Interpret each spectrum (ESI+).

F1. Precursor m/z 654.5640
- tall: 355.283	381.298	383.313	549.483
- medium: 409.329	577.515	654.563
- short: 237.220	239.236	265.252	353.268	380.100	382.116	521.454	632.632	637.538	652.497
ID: Lipid: TG 36:1 (C39H72O6, [M+NH4]+). tR 501 s.
Peaks: 237.220 C16H29O+; 239.236 C16H31O+; 355.283 C21H39O4+; 381.298 C23H41O4+; 383.313 C23H43O4+; 409.329 C25H45O4+; 521.454 C33H61O4+; 577.515 C37H69O4+ loss of C2H7NO2; 637.538 C39H73O6+ loss of NH3; 654.563 C39H76NO6+ precursor

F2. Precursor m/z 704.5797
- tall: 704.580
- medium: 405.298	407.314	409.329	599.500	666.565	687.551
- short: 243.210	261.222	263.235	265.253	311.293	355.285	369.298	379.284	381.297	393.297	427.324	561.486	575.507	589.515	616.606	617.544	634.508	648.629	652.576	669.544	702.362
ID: Composition C43H78NO6+; not identified further. Class: Glycerolipids. Estimated probability 0.99. tR 496 s.
Peaks: 261.222 C18H29O+; 311.293 C20H39O2+; 355.285 C21H39O4+; 369.298 C22H41O4+; 393.297 C24H41O4+; 405.298 C25H41O4+; 407.314 C25H43O4+; 409.329 C25H45O4+; 561.486 C36H65O4+; 599.500 C39H67O4+; 666.565 C40H76NO6+ loss of C3H2; 669.544 C43H73O5+ loss of H2O + NH3; 704.580 C43H78NO6+ precursor

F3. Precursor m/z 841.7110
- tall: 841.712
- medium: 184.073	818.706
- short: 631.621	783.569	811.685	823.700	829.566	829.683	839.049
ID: Fragments are those of a sphingomyelin. Mass fits SM 44:2;O2, C49H97N2O6P, as [M+H]+. tR 497 s.
Peaks: 184.073 C5H15NO4P+; 823.700 C49H96N2O5P+ loss of H2O; 841.712 C49H98N2O6P+ precursor

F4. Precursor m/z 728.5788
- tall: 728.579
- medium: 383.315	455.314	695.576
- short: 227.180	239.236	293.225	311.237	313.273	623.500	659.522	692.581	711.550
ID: Likely formula C45H74O6 ([M+NH4]+, ion C45H78NO6+). Class: Glycerolipids. Estimated probability 0.96. tR 502 s.
Peaks: 293.225 C22H29+; 311.237 C22H31O+; 383.315 C23H43O4+; 455.314 C29H43O4+; 623.500 C41H67O4+; 659.522 C41H71O6+ loss of C4H7N; 728.579 C45H78NO6+ precursor

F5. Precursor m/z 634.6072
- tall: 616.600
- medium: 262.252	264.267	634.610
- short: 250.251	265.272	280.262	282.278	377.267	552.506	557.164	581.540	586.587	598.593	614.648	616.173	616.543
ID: Likely formula C41H79NO3 ([M+H]+, ion C41H80NO3+). Estimated probability 0.97. tR 496 s.
Peaks: 250.251 C17H32N+; 262.252 C18H32N+; 264.267 C18H34N+; 280.262 C18H34NO+; 598.593 C41H76NO+ loss of 2 H2O; 616.600 C41H78NO2+ loss of H2O; 634.610 C41H80NO3+ precursor

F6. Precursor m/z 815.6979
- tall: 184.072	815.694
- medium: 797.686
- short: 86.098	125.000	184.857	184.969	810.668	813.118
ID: Level 3: SM 42:1;O2 | C47H95N2O6P | [M+H]+. tR 494 s.
Peaks: 184.072 C5H15NO4P+; 797.686 C47H94N2O5P+ loss of H2O; 815.694 C47H96N2O6P+ precursor

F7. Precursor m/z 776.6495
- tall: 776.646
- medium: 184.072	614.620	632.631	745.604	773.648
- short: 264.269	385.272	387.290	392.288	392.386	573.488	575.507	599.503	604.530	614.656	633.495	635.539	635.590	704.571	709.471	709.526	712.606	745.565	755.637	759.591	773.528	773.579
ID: Lipid: PC O-36:0 (C44H90NO7P, [M+H]+). tR 497 s.
Peaks: 184.072 C5H15NO4P+; 264.269 C18H34N+; 387.290 C25H39O3+; 614.620 C42H80NO+; 614.656 C43H84N+; 632.631 C42H82NO2+; 635.539 C36H76O6P+; 776.646 C44H91NO7P+ precursor

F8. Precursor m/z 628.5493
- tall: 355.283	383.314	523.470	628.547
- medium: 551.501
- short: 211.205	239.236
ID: Composition C37H74NO6+; not identified further. Class: Glycerolipids. Estimated probability 1.00. tR 498 s.
Peaks: 355.283 C21H39O4+; 383.314 C23H43O4+; 523.470 C33H63O4+; 551.501 C35H67O4+ loss of C2H7NO2; 628.547 C37H74NO6+ precursor

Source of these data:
Organism or sample type: Rattus norvegicus
Preparation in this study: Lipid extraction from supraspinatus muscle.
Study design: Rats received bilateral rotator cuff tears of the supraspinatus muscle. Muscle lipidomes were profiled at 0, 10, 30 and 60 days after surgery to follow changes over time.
Material: supraspinatus muscle
Time: 60 days after surgery
Health: rotator cuff tear
Setting: right shoulder
Data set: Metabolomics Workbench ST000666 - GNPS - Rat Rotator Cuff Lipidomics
